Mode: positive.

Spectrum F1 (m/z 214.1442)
55.0539 / 23 C4H7+, 56.0507 / 24 C3H6N+, 82.0680 / 11, 84.0814 / 77 C5H10N+, 90.9018 / 12, 98.0958 / 34 C6H12N+, 100.0694 / 28, 112.0736 / 57, 126.0894 / 14, 168.1376 / 100 C10H18NO+ (CH2O2 lost)
-> Ion C11H20NO3+, likely [M+H]+ of C11H19NO3; structure open. Confidence 0.94. Retention time: 933 s.
Candidates for C11H19NO3 [M+H]+, with the chance of each: 4-methyl-2-(2-oxopiperidin-1-yl)pentanoic acid, CC(C)CC(C(=O)O)N1CCCCC1=O 0.17 | 2-(2-oxopiperidin-1-yl)hexanoic acid, CCCCC(C(=O)O)N1CCCCC1=O 0.03 | something else 0.80

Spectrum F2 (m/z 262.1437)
77.0405 / 15, 91.0554 / 29 C7H7+, 103.0542 / 41 C8H7+, 116.0587 / 18, 120.0799 / 100 C8H10N+, 121.0666 / 26, 130.0390 / 8, 160.0717 / 17, 162.0876 / 13, 166.0846 / 22
-> Ion C15H20NO3+, likely [M+H]+ of C15H19NO3; structure open. Confidence 0.99. Retention time: 934 s.
Candidates for C15H19NO3 [M+H]+, with the chance of each: 2-(hex-5-enoylamino)-3-phenylpropanoic acid, C=CCCCC(=O)NC(Cc1ccccc1)C(=O)O 0.30 | 2-(3-cyclopropylpropanoylamino)-3-phenylpropanoic acid, O=C(CCC1CC1)NC(Cc1ccccc1)C(=O)O 0.12 | 2-(cyclopentanecarbonylamino)-3-phenylpropanoic acid, O=C(NC(Cc1ccccc1)C(=O)O)C1CCCC1 0.08 | 2-[(2-cyclobutylacetyl)amino]-3-phenylpropanoic acid, O=C(CC1CCC1)NC(Cc1ccccc1)C(=O)O 0.06 | something else 0.44

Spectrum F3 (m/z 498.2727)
130.0630 / 38, 156.0744 / 29, 158.0952 / 69 C11H12N+, 168.0822 / 25 C12H10N+, 185.1080 / 68 C12H13N2+, 196.0710 / 25 C8H10N3O3+, 270.1197 / 88 C10H16N5O4+, 355.2087 / 53, 383.2096 / 100 C21H27N4O3+, 498.2688 / 88 C26H36N5O5+ precursor
-> Ion C26H36N5O5+, likely [M+H]+ of C26H35N5O5; structure open. Confidence 0.93. Retention time: 935 s.

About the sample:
Source given for the study: vinegar
Instrument: Agilent 5977B,  TripleTOF5600
Material: commercial vinegar
Project: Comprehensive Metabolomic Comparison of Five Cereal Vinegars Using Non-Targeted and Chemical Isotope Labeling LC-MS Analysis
